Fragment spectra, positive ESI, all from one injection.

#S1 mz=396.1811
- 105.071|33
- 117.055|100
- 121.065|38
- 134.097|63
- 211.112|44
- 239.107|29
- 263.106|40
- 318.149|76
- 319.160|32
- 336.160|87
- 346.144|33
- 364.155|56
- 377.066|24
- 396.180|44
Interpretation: Tentative composition C23H26NO5+. Estimated probability 0.84. tR 8.0 min.

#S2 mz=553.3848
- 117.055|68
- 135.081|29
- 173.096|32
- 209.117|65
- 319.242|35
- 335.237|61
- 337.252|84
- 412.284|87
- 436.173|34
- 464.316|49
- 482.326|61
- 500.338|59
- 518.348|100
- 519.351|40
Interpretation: Peaks explained: 518.348 C30H48NO6+, 117.055 C5H9O3+. Likely formula C30H49NO7 ([M+NH4]+, ion C30H53N2O7+). Class: Steroids and steroid derivatives. Estimated probability 0.96. tR 8.3 min.

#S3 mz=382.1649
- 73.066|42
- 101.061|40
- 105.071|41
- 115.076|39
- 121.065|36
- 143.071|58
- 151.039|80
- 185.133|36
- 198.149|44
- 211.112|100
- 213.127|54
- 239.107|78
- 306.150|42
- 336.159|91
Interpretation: Fragments: 336.159 C21H22NO3+, 239.107 C16H15O2+, 211.112 C15H15O+, 151.039 C8H7O3+. Tentative composition C22H24NO5+. Estimated probability 0.82. tR 8.1 min.

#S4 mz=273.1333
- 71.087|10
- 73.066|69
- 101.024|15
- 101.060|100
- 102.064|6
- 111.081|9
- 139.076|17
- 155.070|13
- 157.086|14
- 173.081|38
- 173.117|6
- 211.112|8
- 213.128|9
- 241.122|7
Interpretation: The ion is C13H21O6+. Another ion of the same compound would help confirm this. Estimated probability 0.94. tR 8.5 min.

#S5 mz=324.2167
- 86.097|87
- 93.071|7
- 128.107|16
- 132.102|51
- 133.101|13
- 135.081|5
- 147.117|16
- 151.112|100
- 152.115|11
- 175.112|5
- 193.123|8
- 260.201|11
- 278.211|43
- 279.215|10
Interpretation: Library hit: JA-L-Ile; C18H29NO4; [M+H]+; C(C)(CC)C(NC(=O)CC1CCC(=O)C1CC=CCC)C(=O)O. A positional isomer or stereoisomer could give the same spectrum. Compound class: Organic acids and derivatives / Carboxylic acids and derivatives. tR 8.7 min.

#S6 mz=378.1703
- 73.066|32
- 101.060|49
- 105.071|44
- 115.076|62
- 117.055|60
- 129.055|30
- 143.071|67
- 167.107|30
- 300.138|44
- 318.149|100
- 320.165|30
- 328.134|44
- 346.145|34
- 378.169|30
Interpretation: Tentative composition C23H24NO4+. Estimated probability 0.79. tR 8.0 min.

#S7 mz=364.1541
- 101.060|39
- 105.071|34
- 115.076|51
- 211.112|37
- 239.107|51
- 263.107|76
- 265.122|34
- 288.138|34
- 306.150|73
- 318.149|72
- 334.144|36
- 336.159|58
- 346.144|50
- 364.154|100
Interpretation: The ion is C22H22NO4+. Estimated probability 0.96. tR 8.7 min.

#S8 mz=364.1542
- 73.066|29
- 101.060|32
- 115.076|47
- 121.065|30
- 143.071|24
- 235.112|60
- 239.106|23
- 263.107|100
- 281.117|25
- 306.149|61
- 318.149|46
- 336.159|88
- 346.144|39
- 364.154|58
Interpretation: Tentative composition C22H22NO4+. Estimated probability 0.79. tR 8.4 min.

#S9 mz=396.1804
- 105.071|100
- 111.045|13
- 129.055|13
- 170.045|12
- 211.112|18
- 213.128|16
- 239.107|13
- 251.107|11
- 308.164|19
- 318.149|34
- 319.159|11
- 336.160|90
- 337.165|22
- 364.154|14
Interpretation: Fragments: 336.160 C21H22NO3+, 318.149 C21H20NO2+, 308.164 C20H22NO2+, 105.071 C8H9+. The ion is C23H26NO5+. Estimated probability 0.99. tR 8.7 min.

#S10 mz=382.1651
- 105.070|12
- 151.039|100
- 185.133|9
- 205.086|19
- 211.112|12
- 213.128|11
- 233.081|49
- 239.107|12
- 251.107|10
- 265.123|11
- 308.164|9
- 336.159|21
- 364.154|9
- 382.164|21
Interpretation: The ion is C22H24NO5+. Estimated probability 0.97. tR 8.4 min.

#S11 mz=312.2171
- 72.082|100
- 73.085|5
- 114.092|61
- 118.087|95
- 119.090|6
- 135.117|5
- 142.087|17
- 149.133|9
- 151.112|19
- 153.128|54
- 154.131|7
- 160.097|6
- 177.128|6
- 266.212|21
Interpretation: Likely formula C17H29NO4 ([M+H]+, ion C17H30NO4+). Class: Carboxylic acids and derivatives. Estimated probability 0.95. tR 8.5 min.
Ranked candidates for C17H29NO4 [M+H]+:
- CCCCCC1C(=O)CCC1CC(=O)NC(C(=O)O)C(C)C (in silico), p=0.19
- something else, p=0.81

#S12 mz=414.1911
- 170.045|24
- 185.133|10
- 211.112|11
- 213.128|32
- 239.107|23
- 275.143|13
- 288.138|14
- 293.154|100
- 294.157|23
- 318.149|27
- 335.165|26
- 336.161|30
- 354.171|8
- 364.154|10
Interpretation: Likely formula C23H27NO6 ([M+H]+, ion C23H28NO6+). Estimated probability 0.96. tR 8.6 min.

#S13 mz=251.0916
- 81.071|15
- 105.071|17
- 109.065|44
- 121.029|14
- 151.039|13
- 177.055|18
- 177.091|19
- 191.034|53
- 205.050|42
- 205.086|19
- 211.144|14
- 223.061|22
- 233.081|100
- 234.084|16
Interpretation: Peaks explained: 233.081 C13H13O4+, 223.061 C11H11O5+, 205.050 C11H9O4+, 191.034 C10H7O4+, 177.091 C11H13O2+, 109.065 C7H9O+. Likely formula C13H14O5 ([M+H]+, ion C13H15O5+). Class: Isocoumarins and derivatives. Estimated probability 0.95. tR 8.0 min.
Ranked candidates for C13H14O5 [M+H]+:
- Citrinin, CC1=C2C(=COC(C)C2C)C(=O)C(C(=O)O)=C1O, p=0.29
- COc1cc(O)c2c(=O)oc(CC(C)O)cc2c1, p=0.22
- something else, p=0.49

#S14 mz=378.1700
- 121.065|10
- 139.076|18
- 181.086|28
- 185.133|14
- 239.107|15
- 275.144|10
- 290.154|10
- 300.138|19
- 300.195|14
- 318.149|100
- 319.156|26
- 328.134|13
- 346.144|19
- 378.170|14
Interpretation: The ion is C23H24NO4+. Another ion of the same compound would help confirm this. Estimated probability 0.93. tR 8.6 min.

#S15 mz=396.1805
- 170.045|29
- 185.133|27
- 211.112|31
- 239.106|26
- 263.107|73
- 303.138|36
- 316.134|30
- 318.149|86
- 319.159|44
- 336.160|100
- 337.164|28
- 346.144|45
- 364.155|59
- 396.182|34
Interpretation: The ion is C23H26NO5+. Estimated probability 0.98. tR 8.2 min.

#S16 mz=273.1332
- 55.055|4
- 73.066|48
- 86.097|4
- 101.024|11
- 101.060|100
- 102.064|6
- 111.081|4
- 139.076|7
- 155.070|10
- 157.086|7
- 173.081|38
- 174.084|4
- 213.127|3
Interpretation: The ion is C13H21O6+. Another ion of the same compound would help confirm this. Estimated probability 0.94. tR 8.7 min.

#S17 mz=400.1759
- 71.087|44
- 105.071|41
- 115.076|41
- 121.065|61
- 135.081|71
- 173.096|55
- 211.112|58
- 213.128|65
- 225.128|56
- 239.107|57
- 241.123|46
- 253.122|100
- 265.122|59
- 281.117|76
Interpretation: Peaks explained: 281.117 C18H17O3+, 253.122 C17H17O2+, 213.128 C15H17O+, 135.081 C9H11O+. Tentative composition C22H26NO6+. Estimated probability 0.83. tR 8.0 min.

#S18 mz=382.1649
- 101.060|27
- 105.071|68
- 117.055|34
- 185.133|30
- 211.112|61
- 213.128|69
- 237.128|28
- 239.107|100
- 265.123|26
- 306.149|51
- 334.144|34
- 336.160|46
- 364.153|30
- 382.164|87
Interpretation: The ion is C22H24NO5+. Estimated probability 1.00. tR 8.6 min.

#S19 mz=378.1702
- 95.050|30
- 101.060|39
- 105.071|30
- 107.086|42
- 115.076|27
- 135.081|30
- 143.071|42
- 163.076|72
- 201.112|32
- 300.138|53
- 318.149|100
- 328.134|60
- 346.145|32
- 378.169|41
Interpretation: Peaks explained: 328.134 C22H18NO2+, 318.149 C21H20NO2+, 300.138 C21H18NO+, 163.076 C10H11O2+, 143.071 C7H11O3+, 107.086 C8H11+. Tentative composition C23H24NO4+. Estimated probability 0.79. tR 8.4 min.

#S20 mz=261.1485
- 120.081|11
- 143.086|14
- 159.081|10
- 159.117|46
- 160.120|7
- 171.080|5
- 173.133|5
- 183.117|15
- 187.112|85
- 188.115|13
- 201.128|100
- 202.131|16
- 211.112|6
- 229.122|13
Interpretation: Level 4: C16H21O3+. tR 8.3 min.

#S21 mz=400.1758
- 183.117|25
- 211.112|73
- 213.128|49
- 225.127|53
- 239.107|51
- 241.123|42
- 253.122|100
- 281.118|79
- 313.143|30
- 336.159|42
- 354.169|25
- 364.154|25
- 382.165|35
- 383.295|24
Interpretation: The ion is C22H26NO6+. Estimated probability 0.99. tR 8.4 min.

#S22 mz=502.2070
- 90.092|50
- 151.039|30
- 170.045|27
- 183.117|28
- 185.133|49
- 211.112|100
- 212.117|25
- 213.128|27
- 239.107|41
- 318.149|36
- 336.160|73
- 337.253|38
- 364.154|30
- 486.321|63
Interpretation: Likely formula C26H31NO9 ([M+H]+, ion C26H32NO9+). Estimated probability 0.94. tR 8.7 min.

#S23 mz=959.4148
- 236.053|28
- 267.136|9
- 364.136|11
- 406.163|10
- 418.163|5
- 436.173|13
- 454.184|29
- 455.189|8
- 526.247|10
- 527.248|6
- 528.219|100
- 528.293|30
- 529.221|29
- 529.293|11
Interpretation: No confident match or formula. tR 8.2 min.

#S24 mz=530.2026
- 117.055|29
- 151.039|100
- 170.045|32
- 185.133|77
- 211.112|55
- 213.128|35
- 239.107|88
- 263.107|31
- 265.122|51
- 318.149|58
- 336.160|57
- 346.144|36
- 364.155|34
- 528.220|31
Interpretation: Fragments: 239.107 C16H15O2+, 151.039 C8H7O3+. Likely formula C27H31NO10 ([M+H]+, ion C27H32NO10+). Estimated probability 0.93. tR 8.4 min.

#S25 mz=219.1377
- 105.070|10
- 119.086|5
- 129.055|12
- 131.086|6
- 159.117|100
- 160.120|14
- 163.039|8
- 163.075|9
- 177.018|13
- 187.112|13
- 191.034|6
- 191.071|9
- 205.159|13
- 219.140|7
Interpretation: The ion is C14H19O2+. Estimated probability 1.00. tR 8.3 min.

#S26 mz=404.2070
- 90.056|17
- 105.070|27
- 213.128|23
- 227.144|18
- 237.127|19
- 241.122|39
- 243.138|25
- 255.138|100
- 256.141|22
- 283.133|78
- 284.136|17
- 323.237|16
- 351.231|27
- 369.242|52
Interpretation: The ion is C22H30NO6+. Estimated probability 0.94. tR 8.4 min.

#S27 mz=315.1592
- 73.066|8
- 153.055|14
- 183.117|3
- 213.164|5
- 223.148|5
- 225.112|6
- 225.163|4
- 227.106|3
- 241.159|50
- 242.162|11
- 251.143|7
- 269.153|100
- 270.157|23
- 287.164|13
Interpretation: Likely formula C19H22O4 ([M+H]+, ion C19H23O4+). Estimated probability 0.89. tR 8.3 min.
Ranked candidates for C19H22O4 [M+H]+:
- C=C(C)C1OC(=O)C=C2C1=CC1OC(=O)C3(C)CCCC2(C)C13, p=0.12
- Gibberellin A120, C=C1CC23CC1CCC2C12C=CCC(C)(C(=O)O1)C2C3C(=O)O, p=0.04
- something else, p=0.84

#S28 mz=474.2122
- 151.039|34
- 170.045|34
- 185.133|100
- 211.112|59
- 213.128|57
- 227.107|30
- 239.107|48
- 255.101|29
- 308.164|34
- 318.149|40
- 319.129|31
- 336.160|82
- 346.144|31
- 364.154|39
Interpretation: Main product ions: 336.160 C21H22NO3+, 211.112 C15H15O+, 185.133 C14H17+. Likely formula C25H31NO8 ([M+H]+, ion C25H32NO8+). Estimated probability 0.92. tR 8.7 min.

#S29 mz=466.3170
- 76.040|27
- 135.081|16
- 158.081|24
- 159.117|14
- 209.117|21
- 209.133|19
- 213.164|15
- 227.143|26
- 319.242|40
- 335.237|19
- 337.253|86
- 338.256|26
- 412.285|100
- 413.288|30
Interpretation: Peaks explained: 412.285 C26H38NO3+, 337.253 C24H33O+, 319.242 C24H31+, 227.143 C16H19O+, 158.081 C7H12NO3+, 76.040 C2H6NO2+. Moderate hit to glycocholic acid, CC(CCC(=O)NCC(=O)O)C1CCC2C3C(O)CC4CC(O)CCC4(C)C3CC(O)C12C; C26H43NO6 as [M+H]+. The formula is firmer than the structure. (Steroids and steroid derivatives). tR 8.0 min.

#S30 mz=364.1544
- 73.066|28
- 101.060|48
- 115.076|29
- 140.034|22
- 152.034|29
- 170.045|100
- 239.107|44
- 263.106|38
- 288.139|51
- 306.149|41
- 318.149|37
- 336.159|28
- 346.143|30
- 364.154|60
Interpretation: Fragment formulas: 318.149 C21H20NO2+, 306.149 C20H20NO2+, 288.139 C20H18NO+, 239.107 C16H15O2+, 170.045 C7H8NO4+, 101.060 C5H9O2+. Tentative composition C22H22NO4+. Estimated probability 0.77. tR 8.5 min.

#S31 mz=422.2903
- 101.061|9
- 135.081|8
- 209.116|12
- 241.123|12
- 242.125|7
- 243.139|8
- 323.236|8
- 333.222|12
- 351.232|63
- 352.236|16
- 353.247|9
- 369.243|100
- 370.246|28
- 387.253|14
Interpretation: Likely formula C24H36O5 ([M+NH4]+, ion C24H40NO5+). Class: Steroids and steroid derivatives. Estimated probability 0.92. tR 8.4 min.
Ranked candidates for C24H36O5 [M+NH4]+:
- 3a-7,12-diketo-cholanic-acid, CC(CCC(=O)O)C1CCC2C3C(=O)CC4CC(O)CCC4(C)C3CC(=O)C12C, p=0.15
- 3alpha,12alpha-Dihydroxy-6-oxo-5beta-chol-7-en-24-oic Acid, CC(CCC(=O)O)C1CCC2C3=CC(=O)C4CC(O)CCC4(C)C3CC(O)C21C, p=0.06
- 6,7-diketolithocholic acid, CC(CCC(=O)O)C1CCC2C3C(=O)C(=O)C4CC(O)CCC4(C)C3CCC12C, p=0.05
- something else, p=0.74

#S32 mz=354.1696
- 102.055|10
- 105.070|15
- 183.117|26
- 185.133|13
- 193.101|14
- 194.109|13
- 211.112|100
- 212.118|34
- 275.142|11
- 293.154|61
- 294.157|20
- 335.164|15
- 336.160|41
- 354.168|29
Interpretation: The ion is C21H24NO4+. Estimated probability 0.99. tR 8.7 min.

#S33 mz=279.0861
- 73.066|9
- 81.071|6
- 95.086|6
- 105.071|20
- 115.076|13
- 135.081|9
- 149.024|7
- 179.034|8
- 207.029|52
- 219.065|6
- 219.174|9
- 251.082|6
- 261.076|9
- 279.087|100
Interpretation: Fragment formulas: 261.076 C14H13O5+, 207.029 C10H7O5+, 135.081 C9H11O+, 115.076 C6H11O2+, 105.071 C8H9+, 73.066 C4H9O+. Likely formula C14H14O6 ([M+H]+, ion C14H15O6+). Estimated probability 0.95. tR 8.7 min.

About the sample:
Sample origin: Fusarium fujikuroi
MS platform: Q Exactive
Medium: low-nitrogen ICI medium (6 mM NH4NO3)
Material: culture extract
Treatment: conditioned medium of R. solanacearum ΔrmyA mutant (no ralsolamycin)
Data set: Fusarium
Tags: Co-Culture 10% ICI 100% ICI
